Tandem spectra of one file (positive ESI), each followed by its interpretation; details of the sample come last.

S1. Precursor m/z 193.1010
91.0539 3% C7H7+
115.0540 60% C9H7+
133.1011 2%
165.0698 2%
178.0775 21% C14H10+•
191.0853 1%
193.1009 100% precursor
Assignment: Composition C15H13+; not identified further. Eluted at 17.7 min.

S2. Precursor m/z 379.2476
57.0703 23% C4H9+
87.0802 21% C5H11O+
101.0231 37% C4H5O3+
121.1011 13% C9H13+
127.0753 37% C7H11O2+
137.0961 100% C9H13O+
141.0909 18% C8H13O2+
153.0910 20% C9H13O2+
163.1117 21% C11H15O+
177.0910 14% C11H13O2+
187.1118 16% C13H15O+
187.1478 15% C14H19+
191.1066 55% C12H15O2+
203.1429 17% C14H19O+
205.1223 26% C13H17O2+
215.1433 13% C15H19O+
219.1015 57% C13H15O3+
219.1371 13% C14H19O2+
220.1085 20% C13H16O3+•
221.1171 16% C13H17O3+
229.1228 14%
229.1586 26% C16H21O+
237.1120 26% C13H17O4+
238.1196 35% C13H18O4+•
245.1534 24% C16H21O2+
247.1332 68% C15H19O3+
247.1688 82% C16H23O2+
248.1725 12%
249.1123 13% C14H17O4+
259.1688 13% C17H23O2+
263.1641 47% C16H23O3+
267.1224 15% C14H19O5+
275.1641 73% C17H23O3+
279.1946 16% C17H27O3+
293.1751 14% C17H25O4+
305.1747 14% C18H25O4+
Assignment: Composition C22H35O5+; not identified further. Eluted at 17.7 min.

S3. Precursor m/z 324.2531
57.0696 9% C4H9+
81.0695 3%
83.0852 69% C6H11+
85.1007 3% C6H13+
87.0802 5% C5H11O+
98.0234 5% C4H4NO2+
98.0963 4% C6H12N+
100.0390 3% C4H6NO2+
100.1118 13% C6H14N+
109.0645 6% C7H9O+
111.0802 5% C7H11O+
125.0960 12% C8H13O+
126.0912 56% C7H12NO+
127.0751 4% C7H11O2+
128.1069 8% C7H14NO+
139.0752 3%
141.0909 6% C8H13O2+
144.1019 4% C7H14NO2+
151.0754 4% C9H11O2+
154.0862 15% C8H12NO2+
156.1018 8% C8H14NO2+
168.1018 5% C9H14NO2+
169.0858 12% C9H13O3+
180.1745 3% C12H22N+
181.1586 9% C12H21O+
186.1127 2%
197.1538 4% C12H21O2+
208.1694 66% C13H22NO+
209.1742 3%
210.1849 21% C13H24NO+
212.1280 5% C11H18NO3+
236.1642 23% C14H22NO2+
250.1804 3% C15H24NO2+
268.1907 10% C15H26NO3+
306.2431 2%
324.2529 100% precursor
Assignment: C19H34NO3+; most likely C19H33NO3 as [M+H]+. No structure assigned. Eluted at 17.7 min.

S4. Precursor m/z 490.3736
86.0961 3%
104.1067 100% C5H14NO+
105.1099 5%
132.1017 27% C6H14NO2+
490.3734 34% precursor
Assignment: Composition C26H52NO7+; not identified further. Eluted at 17.8 min.

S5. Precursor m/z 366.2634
74.0961 13% C4H12N+
100.0753 6% C5H10NO+
156.1017 35% C8H14NO2+
181.0493 11% C9H9O4+
191.1064 4% C12H15O2+
209.1169 26% C12H17O3+
219.1013 6%
237.1118 100% C13H17O4+
264.1951 4%
265.1794 5% C16H25O3+
266.1744 4% C15H24NO3+
292.1903 17% C17H26NO3+
293.1744 7% C17H25O4+
310.2008 13% C17H28NO4+
366.2682 3%
Assignment: Ion formula probably C21H36NO4+. Eluted at 17.9 min.

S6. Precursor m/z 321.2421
69.0697 10% C5H9+
81.0694 11% C6H9+
93.0694 17% C7H9+
95.0851 22% C7H11+
105.0694 12% C8H9+
107.0852 18% C8H11+
109.1009 23% C8H13+
119.0852 18% C9H11+
121.1008 24% C9H13+
123.0800 17% C8H11O+
123.1166 21% C9H15+
127.0753 10% C7H11O2+
133.1010 24% C10H13+
135.1162 18% C10H15+
137.0956 15% C9H13O+
137.1321 11% C10H17+
147.1166 25% C11H15+
149.1322 35% C11H17+
151.1114 30% C10H15O+
159.1165 13% C12H15+
161.1320 15% C12H17+
163.1114 10% C11H15O+
175.1120 10% C12H15O+
175.1477 12% C13H19+
177.1637 11% C13H21+
187.1477 12% C14H19+
189.1636 23% C14H21+
205.1585 10% C14H21O+
221.1536 9% C14H21O2+
233.1527 16% C15H21O2+
263.2002 23% C17H27O2+
265.2165 13% C17H29O2+
285.2205 22% C20H29O+
293.1326 16%
303.2308 56% C20H31O2+
321.2402 100% precursor
Assignment: Composition C20H33O3+; not identified further. Eluted at 17.9 min.

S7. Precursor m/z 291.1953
249.1847 100% C16H25O2+
250.1880 12%
291.1953 15% precursor
Assignment: Composition C18H27O3+; not identified further. Eluted at 17.9 min.

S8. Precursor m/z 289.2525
81.0695 18% C6H9+
83.0851 5% C6H11+
93.0696 11% C7H9+
95.0852 43% C7H11+
105.0696 7% C8H9+
107.0852 24% C8H11+
109.1009 34% C8H13+
119.0852 14% C9H11+
121.1009 30% C9H13+
123.1165 47% C9H15+
127.1114 5% C8H15O+
133.1010 21% C10H13+
135.1166 43% C10H15+
137.1322 22% C10H17+
139.1117 7% C9H15O+
145.1009 8% C11H13+
147.1166 41% C11H15+
149.1322 67% C11H17+
151.1115 6% C10H15O+
159.1166 16% C12H15+
161.1323 23% C12H17+
163.1479 24% C12H19+
173.1322 22% C13H17+
175.1478 25% C13H19+
177.1636 11% C13H21+
187.1478 26% C14H19+
189.1634 17% C14H21+
191.1792 6% C14H23+
201.1635 22% C15H21+
203.1790 26% C15H23+
215.1790 32% C16H23+
217.1948 5% C16H25+
229.1943 11% C17H25+
271.2415 100% C20H31+
272.2456 7%
289.2521 83% precursor
Assignment: C20H33O+; most likely C20H32O as [M+H]+. No structure assigned. Eluted at 18.0 min.

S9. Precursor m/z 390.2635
83.0852 7% C6H11+
97.0646 8% C6H9O+
100.0390 5% C4H6NO2+
100.1119 44% C6H14N+
121.1007 2%
149.0958 3%
163.1482 5% C12H19+
165.0909 3%
177.0908 3%
179.0333 2%
182.1176 19% C10H16NO2+
185.1322 2%
189.0906 3%
191.1068 13% C12H15O2+
191.1428 7% C13H19O+
205.1216 2%
207.1010 6% C12H15O3+
217.0862 7% C13H13O3+
219.1017 4% C13H15O3+
219.1747 2%
227.1430 2%
231.1379 33% C15H19O2+
233.1177 6% C14H17O3+
235.0965 23% C13H15O4+
245.1534 48% C16H21O2+
247.1692 39% C16H23O2+
261.1487 3%
263.1641 12% C16H23O3+
273.1484 100% C17H21O3+
290.1745 3%
291.1589 18% C17H23O4+
316.1905 3%
334.2006 3%
372.2536 15% C23H34NO3+
390.2654 15% precursor
Assignment: C23H36NO4+; most likely C23H35NO4 as [M+H]+. No structure assigned. Eluted at 18.0 min.

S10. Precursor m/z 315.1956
131.0855 2% C10H11+
145.0649 3% C10H9O+
147.0805 4% C10H11O+
171.0805 2% C12H11O+
187.1117 100% C13H15O+
188.1151 11%
199.1118 9% C14H15O+
209.1326 2% C16H17+
213.1273 6% C15H17O+
227.1431 8% C16H19O+
269.1899 9% C19H25O+
315.1953 26% precursor
Assignment: Level 2: 1,4a-dimethyl-9-oxo-7-propan-2-yl-3,4,10,10a-tetrahydro-2H-phenanthrene-1-carboxylic acid | C20H26O3 | [M+H]+ | CC(C)c1ccc2c(c1)C(=O)CC1C(C)(C(=O)O)CCCC21C Regioisomers cannot be ruled out by MS2. Eluted at 18.0 min.

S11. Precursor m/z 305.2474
81.0694 9% C6H9+
95.0851 21% C7H11+
97.0644 14% C6H9O+
107.0852 15% C8H11+
109.1008 18% C8H13+
111.0801 98% C7H11O+
119.0853 9% C9H11+
121.1009 17% C9H13+
123.1165 18% C9H15+
133.1011 10% C10H13+
135.1165 17% C10H15+
137.0961 8% C9H13O+
137.1322 11% C10H17+
147.1166 12% C11H15+
149.1322 23% C11H17+
151.1116 11% C10H15O+
159.1164 9% C12H15+
161.1324 9% C12H17+
163.1476 9% C12H19+
173.1324 9% C13H17+
175.1477 11% C13H19+
177.1632 10% C13H21+
187.1478 10% C14H19+
189.1634 12% C14H21+
191.1792 12% C14H23+
201.1631 11% C15H21+
203.1791 9% C15H23+
213.1635 8%
217.1584 10% C15H21O+
229.1944 9% C17H25+
231.1737 8% C16H23O+
235.1687 14% C15H23O2+
269.2258 43% C20H29+
287.2007 11%
287.2362 100% C20H31O+
305.2465 97% precursor
Assignment: Composition C20H33O2+; not identified further. Eluted at 18.0 min.

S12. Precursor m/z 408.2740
83.0852 5% C6H11+
97.0645 14% C6H9O+
100.1118 82% C6H14N+
137.0227 3%
153.0910 8% C9H13O2+
155.0341 5% C7H7O4+
182.1175 2%
183.0287 3%
186.2205 2%
187.2249 3%
191.1071 2%
207.1013 17% C12H15O3+
209.1158 3%
225.1118 100% C12H17O4+
235.0959 11% C13H15O4+
252.1228 53% C13H18NO4+
253.1067 97% C13H17O5+
334.2008 21% C19H28NO4+
352.2113 80% C19H30NO5+
408.2788 4% precursor
Assignment: Composition C23H38NO5+; not identified further. Eluted at 18.1 min.

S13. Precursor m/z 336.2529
100.1119 10% C6H14N+
167.1431 3%
180.1019 10% C10H14NO2+
181.0859 18% C10H13O3+
198.1124 10% C10H16NO3+
209.1535 2%
224.1281 6% C12H18NO3+
237.1484 3%
280.1904 100% C16H26NO3+
281.1938 16%
336.2530 8% precursor
Assignment: C20H34NO3+; most likely C20H33NO3 as [M+H]+. No structure assigned. Eluted at 18.2 min.

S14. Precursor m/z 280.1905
57.0702 2%
83.0852 8% C6H11+
100.1118 35% C6H14N+
125.0231 18% C6H5O3+
125.0958 3%
137.0959 5% C9H13O+
142.0498 4% C6H8NO3+
153.0909 8% C9H13O2+
180.1018 44% C10H14NO2+
181.0857 100% C10H13O3+
182.0891 4%
198.1123 30% C10H16NO3+
207.1012 3%
224.1279 12% C12H18NO3+
280.1904 91% precursor
Assignment: Composition C16H26NO3+; not identified further. Co-elutes with S13, which gives this ion as a fragment: possibly formed in the source. Eluted at 18.2 min.

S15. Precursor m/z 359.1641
70.0648 9%
91.0539 11% C7H7+
103.0539 2%
105.0332 9% C7H5O+
105.0696 100% C8H9+
116.0527 3%
121.0646 5% C8H9O+
191.0851 5% C15H11+
193.1010 4%
204.0933 4%
217.1010 24% C17H13+
218.0728 9%
218.1175 12%
219.0803 13% C16H11O+
219.1165 16% C17H15+
221.0962 2%
231.0797 3%
232.0879 11% C17H12O+•
237.0918 2%
245.0958 68% C18H13O+
246.0959 3%
255.1173 6% C20H15+
280.1234 4%
281.1319 13% C22H17+
295.1478 19% C23H19+
305.1321 17% C24H17+
308.1190 5%
323.1425 53% C24H19O+
324.1455 3%
341.2090 2%
Assignment: Composition C24H23O3+; not identified further. Eluted at 18.2 min.

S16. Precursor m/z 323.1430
91.0540 18% C7H7+
105.0334 4% C7H5O+
105.0697 12% C8H9+
191.0855 3%
217.1012 11% C17H13+
218.0727 8%
219.0799 5% C16H11O+
231.0804 5% C17H11O+
232.0882 14% C17H12O+•
233.0917 2%
245.0960 100% C18H13O+
246.0993 16%
281.0963 3%
290.1086 2%
294.1039 3%
295.1478 2%
305.1324 26% C24H17+
306.1357 6%
308.1194 9%
309.1229 2%
323.1428 43% precursor
Assignment: Composition C24H19O+; not identified further. Co-elutes with S15, which gives this ion as a fragment: possibly formed in the source. Eluted at 18.2 min.

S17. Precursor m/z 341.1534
91.0537 7% C7H7+
105.0333 10% C7H5O+
105.0696 100% C8H9+
106.0729 6%
191.0854 4%
193.1010 3%
204.0930 9%
217.1010 16% C17H13+
218.0724 38% C16H10O+•
218.1041 2%
219.0799 30% C16H11O+
219.1163 20% C17H15+
220.0834 3%
220.1197 3%
231.0802 2%
232.0880 9%
235.0751 3%
236.0825 3%
245.0957 84% C18H13O+
246.0990 12%
280.1244 3%
281.1316 6% C22H17+
295.1476 10% C23H19+
305.1320 14% C24H17+
306.1356 3%
308.1190 4%
323.1425 56% C24H19O+
324.1458 12%
Assignment: Composition C24H21O2+; not identified further. Eluted at 18.2 min.

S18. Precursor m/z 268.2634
55.0540 8% C4H7+
57.0696 15% C4H9+
69.0696 63% C5H9+
70.0648 4%
70.0729 2%
71.0853 23% C5H11+
81.0696 4% C6H9+
83.0852 86% C6H11+
84.0885 3%
85.1009 18% C6H13+
86.0597 2%
95.0851 4%
97.1009 100% C7H13+
98.1040 4%
100.0752 3%
109.1009 2%
111.1166 55% C8H15+
112.1200 3%
114.0910 7% C6H12NO+
123.1166 2%
125.1323 14% C9H17+
128.1068 10% C7H14NO+
139.1480 3%
142.1224 10% C8H16NO+
156.1381 10% C9H18NO+
170.1538 11% C10H20NO+
184.1694 9% C11H22NO+
198.1850 8% C12H24NO+
199.1486 3%
212.2006 6% C13H26NO+
213.1638 3%
226.2174 2%
227.1790 2%
250.2522 4% C17H32N+
268.2630 50% precursor
Assignment: Composition C17H34NO+; not identified further. Eluted at 18.3 min.

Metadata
Source: Ostreopsis
Mass spectrometer: LTQ Orbitrap Elite
Preparation in this study: Culture supernatant extracted by solid phase extraction on PPL at pH 2 or pH 8, eluted with methanol; LC-MS/MS on LTQ Orbitrap Elite, HCD 25 fragmentation in some runs.
Sample metadata: material: culture supernatant; extract: PPL solid phase extraction at pH 8
Data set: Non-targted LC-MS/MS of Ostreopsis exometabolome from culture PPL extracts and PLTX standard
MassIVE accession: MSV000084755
